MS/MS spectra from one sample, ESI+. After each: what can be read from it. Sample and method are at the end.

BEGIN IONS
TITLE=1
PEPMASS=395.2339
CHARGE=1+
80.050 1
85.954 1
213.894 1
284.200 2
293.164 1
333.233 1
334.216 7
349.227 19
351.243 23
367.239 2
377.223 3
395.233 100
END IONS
Ion formula C24H31N2O3+; adduct and structure open. RT = 37.0 min.
Fragment ions: 80.050: C5H6N+; 284.200: C19H26NO+; 333.233: C23H29N2+; 334.216: C23H28NO+; 349.227: C23H29N2O+; 351.243: C23H31N2O+; 367.239: C23H31N2O2+; 377.223: C24H29N2O2+; 395.233: C24H31N2O3+ (precursor)

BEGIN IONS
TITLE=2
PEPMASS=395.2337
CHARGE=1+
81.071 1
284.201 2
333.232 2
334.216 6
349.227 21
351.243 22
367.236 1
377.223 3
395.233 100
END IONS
Ion formula C24H31N2O3+; adduct and structure open. RT = 36.9 min.
Fragment ions: 284.201: C19H26NO+; 334.216: C23H28NO+; 351.243: C23H31N2O+; 377.223: C24H29N2O2+; 395.233: C24H31N2O3+ (precursor)

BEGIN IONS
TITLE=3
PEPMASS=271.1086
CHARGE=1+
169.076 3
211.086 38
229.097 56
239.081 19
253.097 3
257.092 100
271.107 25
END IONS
C15H15N2O3+; most likely C15H14N2O3 as [M+H]+. No structure assigned. RT = 36.8 min.
Fragment ions: 211.086: C13H11N2O+; 229.097: C13H13N2O2+; 239.081: C14H11N2O2+; 257.092: C14H13N2O3+; 271.107: C15H15N2O3+ (precursor)
Possible structures for C15H14N2O3 [M+H]+ (probability): Sphecoline C, COC(=O)c1cc2c([nH]c3ccccc32)c(C(C)O)n1: 14%; COC(=O)c1cc2c([nH]c3ccccc32)c(CCO)n1 (in silico): 4%; none of these: 82%

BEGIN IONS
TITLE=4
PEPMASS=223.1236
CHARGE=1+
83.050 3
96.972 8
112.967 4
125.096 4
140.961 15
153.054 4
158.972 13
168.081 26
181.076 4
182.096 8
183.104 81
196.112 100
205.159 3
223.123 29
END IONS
C15H15N2+; most likely C15H14N2 as [M+H]+. No structure assigned. RT = 36.9 min.
Fragment ions: 168.081: C12H10N+; 182.096: C13H12N+; 183.104: C13H13N+•; 196.112: C14H14N+; 223.123: C15H15N2+ (precursor)

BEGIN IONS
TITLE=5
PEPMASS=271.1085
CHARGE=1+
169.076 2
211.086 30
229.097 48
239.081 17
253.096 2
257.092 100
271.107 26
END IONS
C15H15N2O3+; most likely C15H14N2O3 as [M+H]+. No structure assigned. RT = 36.9 min.
Fragment ions: 211.086: C13H11N2O+; 229.097: C13H13N2O2+; 239.081: C14H11N2O2+; 257.092: C14H13N2O3+; 271.107: C15H15N2O3+ (precursor)
Possible structures for C15H14N2O3 [M+H]+ (probability): Sphecoline C, COC(=O)c1cc2c([nH]c3ccccc32)c(C(C)O)n1: 14%; COC(=O)c1cc2c([nH]c3ccccc32)c(CCO)n1 (in silico): 4%; none of these: 82%

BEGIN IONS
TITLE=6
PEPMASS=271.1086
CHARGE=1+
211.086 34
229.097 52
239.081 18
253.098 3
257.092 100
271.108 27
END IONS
C15H15N2O3+; most likely C15H14N2O3 as [M+H]+. No structure assigned. RT = 36.9 min.
Fragment ions: 211.086: C13H11N2O+; 229.097: C13H13N2O2+; 239.081: C14H11N2O2+; 257.092: C14H13N2O3+; 271.108: C15H15N2O3+ (precursor)
Possible structures for C15H14N2O3 [M+H]+ (probability): Sphecoline C, COC(=O)c1cc2c([nH]c3ccccc32)c(C(C)O)n1: 14%; COC(=O)c1cc2c([nH]c3ccccc32)c(CCO)n1 (in silico): 4%; none of these: 82%

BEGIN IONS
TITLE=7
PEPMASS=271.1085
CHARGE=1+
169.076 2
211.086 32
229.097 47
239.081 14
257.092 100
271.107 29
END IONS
C15H15N2O3+; most likely C15H14N2O3 as [M+H]+. No structure assigned. RT = 37.0 min.
Fragment ions: 211.086: C13H11N2O+; 229.097: C13H13N2O2+; 239.081: C14H11N2O2+; 257.092: C14H13N2O3+; 271.107: C15H15N2O3+ (precursor)
Possible structures for C15H14N2O3 [M+H]+ (probability): Sphecoline C, COC(=O)c1cc2c([nH]c3ccccc32)c(C(C)O)n1: 14%; COC(=O)c1cc2c([nH]c3ccccc32)c(CCO)n1 (in silico): 4%; none of these: 82%

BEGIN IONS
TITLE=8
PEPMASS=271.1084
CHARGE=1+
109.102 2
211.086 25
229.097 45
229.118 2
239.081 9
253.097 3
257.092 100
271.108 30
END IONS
C15H15N2O3+; most likely C15H14N2O3 as [M+H]+. No structure assigned. RT = 37.0 min.
Fragment ions: 211.086: C13H11N2O+; 229.097: C13H13N2O2+; 239.081: C14H11N2O2+; 257.092: C14H13N2O3+; 271.108: C15H15N2O3+ (precursor)
Possible structures for C15H14N2O3 [M+H]+ (probability): Sphecoline C, COC(=O)c1cc2c([nH]c3ccccc32)c(C(C)O)n1: 14%; COC(=O)c1cc2c([nH]c3ccccc32)c(CCO)n1 (in silico): 4%; none of these: 82%

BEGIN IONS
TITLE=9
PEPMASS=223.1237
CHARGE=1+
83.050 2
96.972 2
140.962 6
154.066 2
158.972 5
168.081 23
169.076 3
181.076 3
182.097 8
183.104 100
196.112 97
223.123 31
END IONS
Ion formula C15H15N2+; adduct and structure open. RT = 37.0 min.
Fragment ions: 168.081: C12H10N+; 182.097: C13H12N+; 183.104: C13H13N+•; 196.112: C14H14N+; 223.123: C15H15N2+ (precursor)

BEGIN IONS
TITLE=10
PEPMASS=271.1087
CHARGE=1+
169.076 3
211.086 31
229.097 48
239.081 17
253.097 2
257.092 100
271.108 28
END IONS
C15H15N2O3+; most likely C15H14N2O3 as [M+H]+. No structure assigned. RT = 36.8 min.
Fragment ions: 211.086: C13H11N2O+; 229.097: C13H13N2O2+; 239.081: C14H11N2O2+; 257.092: C14H13N2O3+; 271.108: C15H15N2O3+ (precursor)
Possible structures for C15H14N2O3 [M+H]+ (probability): Sphecoline C, COC(=O)c1cc2c([nH]c3ccccc32)c(C(C)O)n1: 14%; COC(=O)c1cc2c([nH]c3ccccc32)c(CCO)n1 (in silico): 4%; none of these: 82%

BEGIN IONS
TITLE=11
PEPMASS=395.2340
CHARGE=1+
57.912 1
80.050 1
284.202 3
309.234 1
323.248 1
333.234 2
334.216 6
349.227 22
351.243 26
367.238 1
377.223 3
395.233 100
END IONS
Ion formula C24H31N2O3+; adduct and structure open. RT = 37.0 min.
Fragment ions: 80.050: C5H6N+; 284.202: C19H26NO+; 323.248: C22H31N2+; 333.234: C23H29N2+; 334.216: C23H28NO+; 349.227: C23H29N2O+; 351.243: C23H31N2O+; 367.238: C23H31N2O2+; 377.223: C24H29N2O2+; 395.233: C24H31N2O3+ (precursor)

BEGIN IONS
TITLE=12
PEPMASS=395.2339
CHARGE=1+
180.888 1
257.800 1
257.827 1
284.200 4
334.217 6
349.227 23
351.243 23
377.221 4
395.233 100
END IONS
Ion formula C24H31N2O3+; adduct and structure open. RT = 36.8 min.
Fragment ions: 334.217: C23H28NO+; 349.227: C23H29N2O+; 351.243: C23H31N2O+; 395.233: C24H31N2O3+ (precursor)

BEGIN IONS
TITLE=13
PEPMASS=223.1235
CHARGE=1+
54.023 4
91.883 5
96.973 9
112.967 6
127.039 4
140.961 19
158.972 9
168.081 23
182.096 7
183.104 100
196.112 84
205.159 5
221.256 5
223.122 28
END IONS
C15H15N2+; most likely C15H14N2 as [M+H]+. No structure assigned. RT = 36.9 min.
Fragment ions: 168.081: C12H10N+; 182.096: C13H12N+; 183.104: C13H13N+•; 196.112: C14H14N+; 223.122: C15H15N2+ (precursor)

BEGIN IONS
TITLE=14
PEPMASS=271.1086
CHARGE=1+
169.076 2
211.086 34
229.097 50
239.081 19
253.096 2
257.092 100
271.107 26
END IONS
C15H15N2O3+; most likely C15H14N2O3 as [M+H]+. No structure assigned. RT = 36.9 min.
Fragment ions: 211.086: C13H11N2O+; 229.097: C13H13N2O2+; 239.081: C14H11N2O2+; 257.092: C14H13N2O3+; 271.107: C15H15N2O3+ (precursor)
Possible structures for C15H14N2O3 [M+H]+ (probability): Sphecoline C, COC(=O)c1cc2c([nH]c3ccccc32)c(C(C)O)n1: 14%; COC(=O)c1cc2c([nH]c3ccccc32)c(CCO)n1 (in silico): 4%; none of these: 82%

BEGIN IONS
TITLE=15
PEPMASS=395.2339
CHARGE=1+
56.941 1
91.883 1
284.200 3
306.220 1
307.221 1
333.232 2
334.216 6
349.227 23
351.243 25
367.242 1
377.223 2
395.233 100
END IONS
Ion formula C24H31N2O3+; adduct and structure open. RT = 37.0 min.
Fragment ions: 334.216: C23H28NO+; 349.227: C23H29N2O+; 351.243: C23H31N2O+; 377.223: C24H29N2O2+; 395.233: C24H31N2O3+ (precursor)

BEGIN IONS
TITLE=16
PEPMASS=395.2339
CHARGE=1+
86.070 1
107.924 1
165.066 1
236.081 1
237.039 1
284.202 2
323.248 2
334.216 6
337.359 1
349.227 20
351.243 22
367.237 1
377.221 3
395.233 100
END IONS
Ion formula C24H31N2O3+; adduct and structure open. RT = 36.9 min.
Fragment ions: 323.248: C22H31N2+; 349.227: C23H29N2O+; 351.243: C23H31N2O+; 395.233: C24H31N2O3+ (precursor)

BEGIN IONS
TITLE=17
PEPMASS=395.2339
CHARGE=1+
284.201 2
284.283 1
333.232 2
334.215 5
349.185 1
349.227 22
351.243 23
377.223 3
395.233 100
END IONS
Ion formula C24H31N2O3+; adduct and structure open. RT = 36.9 min.
Fragment ions: 284.201: C19H26NO+; 333.232: C23H29N2+; 349.227: C23H29N2O+; 351.243: C23H31N2O+; 377.223: C24H29N2O2+; 395.233: C24H31N2O3+ (precursor)

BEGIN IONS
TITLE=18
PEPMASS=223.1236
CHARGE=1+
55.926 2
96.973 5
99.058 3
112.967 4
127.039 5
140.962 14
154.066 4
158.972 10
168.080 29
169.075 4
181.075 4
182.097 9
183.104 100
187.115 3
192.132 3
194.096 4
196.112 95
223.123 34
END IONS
C15H15N2+; most likely C15H14N2 as [M+H]+. No structure assigned. RT = 36.9 min.
Fragment ions: 168.080: C12H10N+; 182.097: C13H12N+; 183.104: C13H13N+•; 196.112: C14H14N+; 223.123: C15H15N2+ (precursor)

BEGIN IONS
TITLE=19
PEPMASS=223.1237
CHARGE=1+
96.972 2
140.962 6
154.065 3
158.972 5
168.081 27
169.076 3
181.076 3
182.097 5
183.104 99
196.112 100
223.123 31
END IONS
Ion formula C15H15N2+; adduct and structure open. RT = 37.0 min.
Fragment ions: 168.081: C12H10N+; 182.097: C13H12N+; 183.104: C13H13N+•; 196.112: C14H14N+; 223.123: C15H15N2+ (precursor)

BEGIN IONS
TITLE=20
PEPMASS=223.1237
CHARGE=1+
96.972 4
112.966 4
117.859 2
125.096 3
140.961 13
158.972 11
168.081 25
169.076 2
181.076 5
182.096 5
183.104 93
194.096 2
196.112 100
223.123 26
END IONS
C15H15N2+; most likely C15H14N2 as [M+H]+. No structure assigned. RT = 36.9 min.
Fragment ions: 168.081: C12H10N+; 181.076: C12H9N2+; 182.096: C13H12N+; 183.104: C13H13N+•; 196.112: C14H14N+; 223.123: C15H15N2+ (precursor)

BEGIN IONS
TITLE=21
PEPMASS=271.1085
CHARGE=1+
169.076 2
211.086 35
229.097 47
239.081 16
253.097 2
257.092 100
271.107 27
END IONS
C15H15N2O3+; most likely C15H14N2O3 as [M+H]+. No structure assigned. RT = 36.9 min.
Fragment ions: 211.086: C13H11N2O+; 229.097: C13H13N2O2+; 239.081: C14H11N2O2+; 257.092: C14H13N2O3+; 271.107: C15H15N2O3+ (precursor)
Possible structures for C15H14N2O3 [M+H]+ (probability): Sphecoline C, COC(=O)c1cc2c([nH]c3ccccc32)c(C(C)O)n1: 14%; COC(=O)c1cc2c([nH]c3ccccc32)c(CCO)n1 (in silico): 4%; none of these: 82%

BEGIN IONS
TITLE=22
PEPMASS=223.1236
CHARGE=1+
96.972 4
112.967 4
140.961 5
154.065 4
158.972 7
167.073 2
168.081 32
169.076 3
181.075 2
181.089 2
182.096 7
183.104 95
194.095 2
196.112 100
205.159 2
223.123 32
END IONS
C15H15N2+; most likely C15H14N2 as [M+H]+. No structure assigned. RT = 37.0 min.
Fragment ions: 168.081: C12H10N+; 182.096: C13H12N+; 183.104: C13H13N+•; 196.112: C14H14N+; 223.123: C15H15N2+ (precursor)

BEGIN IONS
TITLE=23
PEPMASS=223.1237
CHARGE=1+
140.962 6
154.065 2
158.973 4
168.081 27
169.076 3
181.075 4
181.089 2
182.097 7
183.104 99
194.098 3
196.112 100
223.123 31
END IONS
Ion formula C15H15N2+; adduct and structure open. RT = 37.0 min.
Fragment ions: 168.081: C12H10N+; 182.097: C13H12N+; 183.104: C13H13N+•; 196.112: C14H14N+; 223.123: C15H15N2+ (precursor)

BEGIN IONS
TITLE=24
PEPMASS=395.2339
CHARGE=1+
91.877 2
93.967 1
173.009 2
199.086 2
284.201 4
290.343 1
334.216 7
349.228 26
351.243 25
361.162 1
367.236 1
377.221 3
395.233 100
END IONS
Ion formula C24H31N2O3+; adduct and structure open. RT = 36.8 min.
Fragment ions: 199.086: C12H11N2O+; 284.201: C19H26NO+; 349.228: C23H29N2O+; 351.243: C23H31N2O+; 395.233: C24H31N2O3+ (precursor)

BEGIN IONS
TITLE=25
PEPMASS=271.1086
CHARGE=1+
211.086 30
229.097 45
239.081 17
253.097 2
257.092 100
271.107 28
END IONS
C15H15N2O3+; most likely C15H14N2O3 as [M+H]+. No structure assigned. RT = 36.8 min.
Fragment ions: 211.086: C13H11N2O+; 229.097: C13H13N2O2+; 239.081: C14H11N2O2+; 257.092: C14H13N2O3+; 271.107: C15H15N2O3+ (precursor)
Possible structures for C15H14N2O3 [M+H]+ (probability): Sphecoline C, COC(=O)c1cc2c([nH]c3ccccc32)c(C(C)O)n1: 14%; COC(=O)c1cc2c([nH]c3ccccc32)c(CCO)n1 (in silico): 4%; none of these: 82%

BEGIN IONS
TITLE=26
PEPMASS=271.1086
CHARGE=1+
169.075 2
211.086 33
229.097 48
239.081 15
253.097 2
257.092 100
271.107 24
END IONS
C15H15N2O3+; most likely C15H14N2O3 as [M+H]+. No structure assigned. RT = 37.0 min.
Fragment ions: 211.086: C13H11N2O+; 229.097: C13H13N2O2+; 239.081: C14H11N2O2+; 257.092: C14H13N2O3+; 271.107: C15H15N2O3+ (precursor)
Possible structures for C15H14N2O3 [M+H]+ (probability): Sphecoline C, COC(=O)c1cc2c([nH]c3ccccc32)c(C(C)O)n1: 14%; COC(=O)c1cc2c([nH]c3ccccc32)c(CCO)n1 (in silico): 4%; none of these: 82%

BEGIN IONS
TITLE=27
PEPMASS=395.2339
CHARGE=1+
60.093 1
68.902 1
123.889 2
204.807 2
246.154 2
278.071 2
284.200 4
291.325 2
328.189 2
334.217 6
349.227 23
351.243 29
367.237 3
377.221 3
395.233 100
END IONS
Ion formula C24H31N2O3+; adduct and structure open. RT = 37.0 min.
Fragment ions: 284.200: C19H26NO+; 334.217: C23H28NO+; 351.243: C23H31N2O+; 395.233: C24H31N2O3+ (precursor)

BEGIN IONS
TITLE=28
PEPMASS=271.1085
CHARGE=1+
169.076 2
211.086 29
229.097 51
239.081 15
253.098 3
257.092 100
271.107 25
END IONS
C15H15N2O3+; most likely C15H14N2O3 as [M+H]+. No structure assigned. RT = 37.0 min.
Fragment ions: 211.086: C13H11N2O+; 229.097: C13H13N2O2+; 239.081: C14H11N2O2+; 257.092: C14H13N2O3+; 271.107: C15H15N2O3+ (precursor)
Possible structures for C15H14N2O3 [M+H]+ (probability): Sphecoline C, COC(=O)c1cc2c([nH]c3ccccc32)c(C(C)O)n1: 14%; COC(=O)c1cc2c([nH]c3ccccc32)c(CCO)n1 (in silico): 4%; none of these: 82%

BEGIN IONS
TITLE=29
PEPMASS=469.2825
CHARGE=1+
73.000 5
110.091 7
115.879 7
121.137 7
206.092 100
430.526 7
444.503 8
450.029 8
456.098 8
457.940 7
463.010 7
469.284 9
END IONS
Unknown. RT = 36.9 min

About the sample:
Sample origin: Streptomyces coelicolor
MS platform: Diones UltiMate 3000
Preparation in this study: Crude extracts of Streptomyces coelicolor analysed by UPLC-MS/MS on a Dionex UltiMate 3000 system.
Title: Streptomyces data August 2019
Tags: Streptomyces
